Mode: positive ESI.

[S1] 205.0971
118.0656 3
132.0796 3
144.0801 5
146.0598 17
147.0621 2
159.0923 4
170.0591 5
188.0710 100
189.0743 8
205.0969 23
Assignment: Neutral formula C11H12N2O2 ([M+H]+); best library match Tryptophan, SMILES NC(Cc1c[nH]c2ccccc12)C(=O)O. The isomer O=C(O)CNCc1c[nH]c2ccccc12 fits about as well. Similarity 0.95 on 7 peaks. tR 1.3 min.
Peak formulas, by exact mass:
  118.0656 C8H8N+ (loss of C3H5NO2)
  132.0796 C9H10N+ (loss of C2H3NO2)
  144.0801 C10H10N+ (loss of CH3NO2)
  146.0598 C9H8NO+ (loss of C2H5NO)
  159.0923 C10H11N2+ (loss of CH2O2)
  170.0591 C11H8NO+ (loss of H2O + NH3)
  188.0710 C11H10NO2+ (loss of NH3)
  205.0969 precursor

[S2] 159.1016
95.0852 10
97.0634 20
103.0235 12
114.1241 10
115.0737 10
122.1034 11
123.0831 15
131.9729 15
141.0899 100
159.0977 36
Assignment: Ion C8H15O3+, likely [M+H]+ of C8H14O3; structure open. tR 1.3 min.
Peak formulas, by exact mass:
  95.0852 C7H11+ (loss of CH2O2 + H2O)
  97.0634 C6H9O+ (loss of C2H6O2)
  141.0899 C8H13O2+ (loss of H2O)
Possible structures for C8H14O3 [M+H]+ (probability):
  5% 3-[(1S)-1-hydroxybutyl]oxolan-2-one, CCCC(O)C1CCOC1=O
  3% 4-[(2R)-1-hydroxypropan-2-yl]-3-methyloxolan-2-one, CC(CO)C1COC(=O)C1C
  3% 7-keto-n-caprylic acid, CC(=O)CCCCCC(=O)O
  89% something else

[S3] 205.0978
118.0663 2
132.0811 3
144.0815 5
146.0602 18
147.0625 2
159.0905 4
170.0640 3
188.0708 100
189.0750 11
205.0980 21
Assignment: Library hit: Tryptophan; C11H12N2O2; [M+H]+; NC(Cc1c[nH]c2ccccc12)C(=O)O. The spectrum does not separate it from O=C(O)CNCc1c[nH]c2ccccc12. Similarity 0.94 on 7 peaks. tR 1.4 min.
Peak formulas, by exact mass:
  132.0811 C9H10N+ (loss of C2H3NO2)
  144.0815 C10H10N+ (loss of CH3NO2)
  146.0602 C9H8NO+ (loss of C2H5NO)
  159.0905 C10H11N2+ (loss of CH2O2)
  188.0708 C11H10NO2+ (loss of NH3)
  205.0980 precursor

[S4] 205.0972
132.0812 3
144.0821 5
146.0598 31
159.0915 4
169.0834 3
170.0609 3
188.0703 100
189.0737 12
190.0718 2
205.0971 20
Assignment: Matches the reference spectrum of Tryptophan. Formula C11H12N2O2, ion [M+H]+, structure c1ccc2[nH]cc(CC(N)C(=O)O)c2c1. Ambiguous: O=C(O)CNCc1c[nH]c2ccccc12 fits too. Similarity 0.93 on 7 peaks. tR 1.4 min.
Peak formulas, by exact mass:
  132.0812 C9H10N+ (loss of C2H3NO2)
  146.0598 C9H8NO+ (loss of C2H5NO)
  159.0915 C10H11N2+ (loss of CH2O2)
  170.0609 C11H8NO+ (loss of H2O + NH3)
  188.0703 C11H10NO2+ (loss of NH3)
  205.0971 precursor

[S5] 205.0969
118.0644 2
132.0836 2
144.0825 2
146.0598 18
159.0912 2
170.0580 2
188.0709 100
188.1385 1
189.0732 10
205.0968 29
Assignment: [M+H]+ of Tryptophan (C11H12N2O2); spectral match. OC(=O)C(N)Cc1c[nH]c2ccccc12 Could also be O=C(O)CNCc1c[nH]c2ccccc12. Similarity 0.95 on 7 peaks. tR 1.4 min.
Peak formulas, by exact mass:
  118.0644 C8H8N+ (loss of C3H5NO2)
  146.0598 C9H8NO+ (loss of C2H5NO)
  159.0912 C10H11N2+ (loss of CH2O2)
  188.0709 C11H10NO2+ (loss of NH3)
  205.0968 precursor

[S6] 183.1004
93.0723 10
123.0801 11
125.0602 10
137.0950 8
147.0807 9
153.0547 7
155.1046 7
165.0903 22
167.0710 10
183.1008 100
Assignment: Ion formula C10H15O3+; adduct and structure open. May be an in-source fragment. tR 1.6 min.
Peak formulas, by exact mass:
  123.0801 C8H11O+ (loss of C2H4O2)
  125.0602 C7H9O2+ (loss of C3H6O)
  137.0950 C9H13O+ (loss of CH2O2)
  147.0807 C10H11O+ (loss of 2 H2O)
  153.0547 C8H9O3+ (loss of C2H6)
  165.0903 C10H13O2+ (loss of H2O)
  167.0710 C9H11O3+ (loss of CH4)
  183.1008 precursor

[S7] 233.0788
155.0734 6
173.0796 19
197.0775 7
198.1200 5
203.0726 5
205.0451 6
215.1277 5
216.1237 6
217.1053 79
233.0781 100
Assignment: Unknown. tR 1.6 min.

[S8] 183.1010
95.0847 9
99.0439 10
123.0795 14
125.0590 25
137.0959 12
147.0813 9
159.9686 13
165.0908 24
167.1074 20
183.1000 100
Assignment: Ion formula probably C10H15O3+. tR 1.8 min.
Peak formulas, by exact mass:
  95.0847 C7H11+ (loss of C3H4O3)
  99.0439 C5H7O2+ (loss of C5H8O)
  123.0795 C8H11O+ (loss of C2H4O2)
  125.0590 C7H9O2+ (loss of C3H6O)
  137.0959 C9H13O+ (loss of CH2O2)
  147.0813 C10H11O+ (loss of 2 H2O)
  165.0908 C10H13O2+ (loss of H2O)
  183.1000 precursor

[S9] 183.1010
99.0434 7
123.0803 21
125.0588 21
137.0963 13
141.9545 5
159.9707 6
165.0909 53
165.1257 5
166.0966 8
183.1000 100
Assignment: Ion formula C10H15O3+; adduct and structure open. tR 1.8 min.
Peak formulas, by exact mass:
  99.0434 C5H7O2+ (loss of C5H8O)
  123.0803 C8H11O+ (loss of C2H4O2)
  125.0588 C7H9O2+ (loss of C3H6O)
  137.0963 C9H13O+ (loss of CH2O2)
  165.0909 C10H13O2+ (loss of H2O)
  183.1000 precursor

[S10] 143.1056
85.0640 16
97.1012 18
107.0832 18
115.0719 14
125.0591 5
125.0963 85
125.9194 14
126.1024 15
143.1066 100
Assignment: Ion C8H15O2+, likely [M+H]+ of C8H14O2; structure open. tR 2.0 min.
Peak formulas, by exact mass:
  85.0640 C5H9O+ (loss of C3H6O)
  97.1012 C7H13+ (loss of CH2O2)
  125.0963 C8H13O+ (loss of H2O)
  143.1066 precursor
Possible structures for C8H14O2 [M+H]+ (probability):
  10% gamma-Octanolactone, CCCCC1CCC(=O)O1
  4% 3,6-Octanedione, CCC(=O)CCC(=O)CC
  4% 6-methylheptane-2,5-dione, CC(=O)CCC(=O)C(C)C
  3% 3-methylheptane-2,6-dione, CC(=O)CCC(C)C(C)=O
  3% 2,5-Octanedione, CCCC(=O)CCC(C)=O
  76% something else

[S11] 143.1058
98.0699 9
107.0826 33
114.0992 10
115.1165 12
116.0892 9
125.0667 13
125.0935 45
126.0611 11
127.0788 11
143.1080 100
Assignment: No confident match or formula. tR 2.0 min.

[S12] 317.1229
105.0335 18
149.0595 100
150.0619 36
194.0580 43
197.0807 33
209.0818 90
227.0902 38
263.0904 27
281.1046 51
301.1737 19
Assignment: Ion formula C14H21O8+; adduct and structure open. May be an in-source fragment. tR 2.2 min.
Peak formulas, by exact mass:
  105.0335 C7H5O+
  149.0595 C9H9O2+ (loss of C5H12O6)
  194.0580 C10H10O4+•
  197.0807 C10H13O4+ (loss of C4H8O4)
  209.0818 C11H13O4+ (loss of C3H8O4)
  227.0902 C11H15O5+ (loss of C3H6O3)
  263.0904 C14H15O5+ (loss of 3 H2O)

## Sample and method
Study organism: Homo sapiens
MS platform: maXis
Preparation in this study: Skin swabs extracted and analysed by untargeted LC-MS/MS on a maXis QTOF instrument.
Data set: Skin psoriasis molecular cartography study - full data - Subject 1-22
